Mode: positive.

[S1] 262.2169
262.2172; 147 "C17H28NO+ (precursor)"
170.1542; 235 "C10H20NO+ loss of C7H8"
121.0845; 40
120.0816; 32
91.0541; 999 "C7H7+"
86.0601; 25
70.0651; 31
58.0651; 240 "C3H8N+"
What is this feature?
Ion formula C17H28NO+; adduct and structure open. RT 4.5 min.

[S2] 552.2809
552.2861; 75 "C28H42NO10+ (precursor)"
534.2701; 64 "C28H40NO9+ loss of H2O"
492.2612; 737 "C26H38NO8+ loss of C2H4O2"
474.2491; 129 "C26H36NO7+ loss of C2H6O3"
432.9384; 53
394.2254; 92
268.1555; 159
238.1444; 999 "C13H20NO3+"
208.1335; 270 "C12H18NO2+"
180.1374; 57 "C11H18NO+"
154.0860; 224 "C8H12NO2+"
153.0549; 76 "C8H9O3+"
150.0911; 61 "C9H12NO+"
128.1073; 140 "C7H14NO+"
110.0964; 140 "C7H12N+"
99.0439; 150 "C5H7O2+"
98.0600; 326 "C5H8NO+"
95.0857; 73 "C7H11+"
Annotation?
Ion formula C28H42NO10+; adduct and structure open. RT 6.2 min.

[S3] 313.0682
290.9440; 32
224.0206; 154 "C10H10NOS2+ loss of C3H7NO2"
167.9938; 772 "C7H6NS2+"
146.0812; 999 "C6H12NO3+"
112.0766; 32
90.0548; 513 "C3H8NO2+"
72.0442; 369 "C3H6NO+"
61.0006; 27
Which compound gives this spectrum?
Ion C13H17N2O3S2+, likely [M+H]+ of C13H16N2O3S2; structure open. RT 7.5 min.

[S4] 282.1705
282.1715; 72 "C15H24NO4+ (precursor)"
240.1604; 35
222.1496; 55 "C13H20NO2+ loss of C2H4O2"
150.0916; 172 "C9H12NO+"
142.1228; 243 "C8H16NO+"
134.0965; 43 "C9H12N+"
125.0961; 619 "C8H13O+"
124.1121; 262 "C8H14N+"
122.0964; 184 "C8H12N+"
110.0965; 24
108.0808; 26
107.0855; 110 "C8H11+"
99.0440; 999 "C5H7O2+"
98.0600; 658 "C5H8NO+"
97.0647; 90 "C6H9O+"
83.0855; 32
81.0698; 56 "C6H9+"
81.0335; 23
79.0542; 25
71.0490; 132 "C4H7O+"
70.0650; 260 "C4H8N+"
69.0698; 40
What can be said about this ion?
Ion formula C15H24NO4+; adduct and structure open. RT 5.0 min.

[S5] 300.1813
300.1810; 26 "C15H26NO5+ (precursor)"
240.1595; 615 "C13H22NO3+ loss of C2H4O2"
143.1064; 112 "C8H15O2+"
142.1222; 18
125.0958; 129 "C8H13O+"
113.0958; 36
109.0639; 15
107.0852; 329 "C8H11+"
99.0801; 95 "C6H11O+"
99.0437; 82 "C5H7O2+"
98.0597; 999 "C5H8NO+"
97.1008; 99 "C7H13+"
95.0852; 122 "C7H11+"
91.0536; 15
83.0852; 63 "C6H11+"
81.0695; 136 "C6H9+"
79.0540; 43 "C6H7+"
73.0645; 39
71.0488; 82 "C4H7O+"
70.0646; 25
69.0697; 44 "C5H9+"
57.0332; 37
Best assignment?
Ion formula C15H26NO5+; adduct and structure open. RT 5.0 min.

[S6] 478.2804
460.2704; 319 "C26H38NO6+ loss of H2O"
380.2461; 184
318.2077; 618 "C19H28NO3+"
238.1810; 147 "C14H24NO2+"
226.1440; 120 "C12H20NO3+"
220.1710; 149
185.1327; 190 "C14H17+"
180.1388; 153 "C11H18NO+"
173.1329; 107 "C13H17+"
159.1169; 269 "C12H15+"
157.1012; 144 "C12H13+"
154.0862; 210 "C8H12NO2+"
145.1012; 239 "C11H13+"
131.0854; 127 "C10H11+"
128.1069; 947 "C7H14NO+"
110.0963; 337 "C7H12N+"
105.0698; 105 "C8H9+"
98.0599; 501 "C5H8NO+"
93.0698; 106 "C7H9+"
83.0490; 127 "C5H7O+"
74.0599; 999 "C3H8NO+"
69.0698; 112 "C5H9+"
Which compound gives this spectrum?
Ion C26H40NO7+, likely [M+H]+ of C26H39NO7; structure open. RT 7.0 min.

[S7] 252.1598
252.1594; 262 "C14H22NO3+ (precursor)"
208.1334; 85 "C12H18NO2+ loss of C2H4O"
154.0860; 50 "C8H12NO2+ loss of C6H10O"
150.0913; 53 "C9H12NO+"
119.0854; 58 "C9H11+"
111.0803; 54 "C7H11O+"
110.0963; 53 "C7H12N+"
109.1010; 184 "C8H13+"
107.0854; 100 "C8H11+"
99.0439; 173 "C5H7O2+"
98.0599; 999 "C5H8NO+"
97.0647; 147 "C6H9O+"
95.0854; 232 "C7H11+"
95.0490; 50 "C6H7O+"
93.0698; 120 "C7H9+"
81.0698; 72 "C6H9+"
81.0334; 57 "C5H5O+"
79.0541; 92 "C6H7+"
71.0490; 53 "C4H7O+"
67.0541; 112 "C5H7+"
57.0334; 56 "C3H5O+"
55.0542; 87 "C4H7+"
Identity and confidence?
Ion formula C14H22NO3+; adduct and structure open. RT 5.9 min.

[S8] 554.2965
536.2864; 143 "C28H42NO9+ loss of H2O"
494.2725; 108 "C26H40NO8+ loss of C2H4O2"
476.2639; 999 "C26H38NO7+ loss of C2H6O3"
458.2538; 215 "C26H36NO6+ loss of C2H8O4"
376.2121; 165 "C21H30NO5+"
334.2011; 271 "C19H28NO4+"
316.1904; 78 "C19H26NO3+"
312.1807; 80 "C16H26NO5+"
278.1751; 144 "C16H24NO3+"
268.1543; 281 "C14H22NO4+"
252.1591; 605 "C14H22NO3+"
250.1437; 512 "C14H20NO3+"
232.1326; 82 "C14H18NO2+"
208.1331; 338 "C12H18NO2+"
170.1172; 191 "C9H16NO2+"
154.0859; 181 "C8H12NO2+"
152.1066; 175 "C9H14NO+"
110.0961; 114 "C7H12N+"
107.0851; 95 "C8H11+"
99.0435; 144 "C5H7O2+"
98.0596; 422 "C5H8NO+"
95.0488; 78 "C6H7O+"
What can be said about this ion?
Ion formula C28H44NO10+; adduct and structure open. RT 6.0 min.

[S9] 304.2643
304.2648; 261 "C20H34NO+ (precursor)"
257.8764; 27
226.8944; 200
212.2014; 322 "C13H26NO+ loss of C7H8"
208.8834; 117
180.8884; 68
179.8953; 23
91.0541; 999 "C7H7+"
58.0650; 381 "C3H8N+"
What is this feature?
Ion C20H34NO+, likely [M]+ of C20H34NO; structure open. RT 6.6 min.
Candidates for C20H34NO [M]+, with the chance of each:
- CC(=O)CCCCCCCCC[N+](C)(C)Cc1ccccc1 (in silico): 0.22
- none of these: 0.78

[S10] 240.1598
240.1601; 220 "C13H22NO3+ (precursor)"
150.0915; 70 "C9H12NO+ loss of C4H10O2"
143.1068; 41 "C8H15O2+ loss of C5H7NO"
125.0961; 109 "C8H13O+"
113.0962; 33
107.0854; 304 "C8H11+"
99.0804; 60 "C6H11O+"
99.0439; 32
98.0599; 999 "C5H8NO+"
97.1010; 70 "C7H13+"
95.0854; 106 "C7H11+"
85.0647; 55 "C5H9O+"
83.0853; 52 "C6H11+"
81.0697; 142 "C6H9+"
79.0541; 50 "C6H7+"
73.0645; 57 "C4H9O+"
71.0490; 121 "C4H7O+"
70.0650; 46 "C4H8N+"
69.0698; 27
57.0698; 33
57.0334; 28
55.0542; 203 "C4H7+"
Best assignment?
Ion formula C13H22NO3+; adduct and structure open. RT 5.0 min.

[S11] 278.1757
278.1767; 155 "C16H24NO3+ (precursor)"
180.1388; 32
163.1123; 133 "C11H15O+"
154.0865; 28
152.1067; 30
150.0914; 124 "C9H12NO+"
145.1015; 185 "C11H13+"
123.0805; 279 "C8H11O+"
122.0969; 62 "C8H12N+"
121.1012; 160 "C9H13+"
109.0648; 524 "C7H9O+"
108.0808; 54 "C7H10N+"
107.0858; 62 "C8H11+"
105.0698; 143 "C8H9+"
99.0440; 38
98.0600; 999 "C5H8NO+"
97.0649; 37
95.0857; 62 "C7H11+"
93.0700; 56 "C7H9+"
81.0698; 97 "C6H9+"
81.0334; 59 "C5H5O+"
70.0649; 42 "C4H8N+"
Which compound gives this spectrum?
Ion formula C16H24NO3+; adduct and structure open. RT 7.1 min.

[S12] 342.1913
342.1900; 60 "C17H28NO6+ (precursor)"
282.1716; 706
185.1178; 93 "C10H17O3+"
183.9481; 77
153.0913; 409 "C9H13O2+"
135.0807; 222 "C9H11O+"
125.0962; 273 "C8H13O+"
111.0806; 104 "C7H11O+"
110.0961; 48 "C7H12N+"
109.1013; 111 "C8H13+"
107.0856; 450 "C8H11+"
99.0442; 101 "C5H7O2+"
98.0601; 999 "C5H8NO+"
97.0648; 163 "C6H9O+"
95.0485; 64 "C6H7O+"
93.0699; 149 "C7H9+"
91.0542; 56 "C7H7+"
81.0333; 62 "C5H5O+"
What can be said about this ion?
Ion formula C17H28NO6+; adduct and structure open. RT 7.1 min.

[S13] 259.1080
259.1083; 999 "C14H15N2O3+ (precursor)"
249.0891; 152
231.0772; 844 "C12H11N2O3+ loss of C2H4"
225.8864; 234
207.8759; 156
203.0814; 156 "C11H11N2O2+ loss of C3H4O"
175.0868; 111 "C10H11N2O+ loss of C4H4O2"
130.0013; 55
What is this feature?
Ion formula C14H15N2O3+; adduct and structure open. RT 5.6 min.
Candidates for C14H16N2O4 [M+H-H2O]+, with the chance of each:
- Oxagrelate, CCOC(=O)c1c(C)cc2c(CO)n[nH]c(=O)c2c1C: 0.30
- none of these: 0.70

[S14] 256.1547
256.1551; 206 "C13H22NO4+ (precursor)"
224.1295; 67
206.1182; 123 "C12H16NO2+ loss of CH6O2"
178.1231; 260 "C11H16NO+ loss of C2H6O3"
150.1278; 45 "C10H16N+"
150.0914; 208 "C9H12NO+"
136.1122; 44 "C9H14N+"
127.0752; 106 "C7H11O2+"
126.0913; 570 "C7H12NO+"
111.0803; 97 "C7H11O+"
109.0648; 47 "C7H9O+"
108.0808; 97 "C7H10N+"
99.0803; 842 "C6H11O+"
99.0439; 316 "C5H7O2+"
98.0963; 77 "C6H12N+"
98.0599; 999 "C5H8NO+"
85.0646; 194 "C5H9O+"
81.0698; 132 "C6H9+"
81.0334; 59 "C5H5O+"
71.0490; 92 "C4H7O+"
70.0650; 121 "C4H8N+"
55.0541; 192 "C4H7+"
Which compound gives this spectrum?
Ion formula C13H22NO4+; adduct and structure open. RT 5.4 min.

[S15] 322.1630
322.1636; 559 "C15H25NNaO5+ (precursor)"
262.1422; 612 "C13H21NNaO3+ loss of C2H4O2"
240.1605; 530
226.8940; 75
222.1490; 125 "C13H20NO2+"
192.1001; 69 "C9H15NNaO2+"
150.0914; 273 "C9H12NO+"
149.8491; 55
125.0962; 256 "C8H13O+"
107.0857; 130 "C8H11+"
98.0599; 999 "C5H8NO+"
97.1013; 96 "C7H13+"
85.0647; 69 "C5H9O+"
73.0649; 65 "C4H9O+"
71.0490; 115 "C4H7O+"
68.9869; 61
66.0030; 51
What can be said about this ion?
Ion formula C15H25NNaO5+; adduct and structure open. This ion alone may not settle the call. RT 5.0 min.

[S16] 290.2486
290.2493; 218 "C19H32NO+ (precursor)"
267.3006; 21
247.9303; 19
205.0497; 51
198.1857; 284 "C12H24NO+ loss of C7H8"
102.0667; 20
91.0541; 999 "C7H7+"
63.9336; 21
58.0650; 360 "C3H8N+"
What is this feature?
Ion C19H32NO+, likely [M]+ of C19H32NO; structure open. RT 5.9 min.
Candidates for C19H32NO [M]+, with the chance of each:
- CC(=O)CCCCCCCC[N+](C)(C)Cc1ccccc1 (in silico): 0.23
- none of these: 0.77

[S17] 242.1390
242.1395; 137 "C12H20NO4+ (precursor)"
224.1288; 72 "C12H18NO3+ loss of H2O"
206.1183; 54 "C12H16NO2+ loss of 2 H2O"
178.1231; 183 "C11H16NO+ loss of CH2O2 + H2O"
150.0916; 152 "C9H12NO+ loss of C3H8O3"
144.1020; 49 "C7H14NO2+ loss of C5H6O2"
136.1118; 41 "C9H14N+"
127.0751; 57 "C7H11O2+"
126.0914; 497 "C7H12NO+"
111.0805; 54 "C7H11O+"
109.0648; 54 "C7H9O+"
108.0807; 107 "C7H10N+"
99.0803; 226 "C6H11O+"
99.0440; 403 "C5H7O2+"
98.0965; 51 "C6H12N+"
98.0599; 999 "C5H8NO+"
81.0698; 51 "C6H9+"
81.0334; 66 "C5H5O+"
71.0490; 145 "C4H7O+"
70.0650; 62 "C4H8N+"
57.0335; 53 "C3H5O+"
55.0542; 145 "C4H7+"
Annotation?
Ion C12H20NO4+, likely [M+H]+ of C12H19NO4; structure open. RT 4.4 min.

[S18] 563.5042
563.5067; 999 "C36H67O4+ (precursor)"
511.1163; 91
449.2406; 78
255.1762; 81
251.2373; 195 "C17H31O+"
233.2258; 168 "C17H29+"
149.1322; 105 "C11H17+"
137.1329; 106 "C10H17+"
135.1170; 215 "C10H15+"
123.1168; 194 "C9H15+"
121.1011; 253 "C9H13+"
111.1167; 74 "C8H15+"
109.1012; 468 "C8H13+"
97.1010; 207 "C7H13+"
95.0854; 911 "C7H11+"
93.0699; 76 "C7H9+"
85.1011; 86 "C6H13+"
83.0854; 540 "C6H11+"
81.0698; 615 "C6H9+"
Which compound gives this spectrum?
Level 4: C36H67O4+. RT 7.3 min.

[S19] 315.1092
315.1087; 275 "C15H15N4O4+ (precursor)"
283.0829; 154 "C14H11N4O3+ loss of CH4O"
272.1029; 59 "C14H14N3O3+ loss of HNCO"
258.1187; 11
258.0873; 331 "C13H12N3O3+ loss of C2H3NO"
230.0925; 50 "C12H12N3O2+ loss of C3H3NO2"
216.1135; 100 "C12H14N3O+ loss of C3HNO3"
214.0976; 94 "C12H12N3O+"
212.0816; 11
189.1023; 14
184.0870; 721 "C11H10N3+"
175.0869; 33
172.0869; 35
159.0917; 999 "C10H11N2+"
What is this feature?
Ion C15H15N4O4+, likely [M+H]+ of C15H14N4O4; structure open. Likely class: Pteridines and derivatives. RT 4.7 min.

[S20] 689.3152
574.2509; 39
550.2742; 37
546.2562; 82 "C26H36N5O8+"
421.3936; 33
411.1899; 980
383.1938; 303
365.1821; 40
340.1515; 999
279.1346; 155
225.1241; 291 "C11H17N2O3+"
207.1134; 59 "C11H15N2O2+"
197.1290; 381 "C10H17N2O2+"
136.0758; 618 "C8H10NO+"
116.0707; 253 "C5H10NO2+"
88.0394; 105 "C3H6NO2+"
What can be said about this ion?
Ion C32H45N6O11+, likely [M+H]+ of C32H44N6O11; structure open. RT 4.4 min.

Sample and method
Organism: Burkholderia
Acquired on: Orbitrap ID-X
This injection: extract: methanol pellet extraction; method: Orbitrap ID-X LC-MS/MS
Study: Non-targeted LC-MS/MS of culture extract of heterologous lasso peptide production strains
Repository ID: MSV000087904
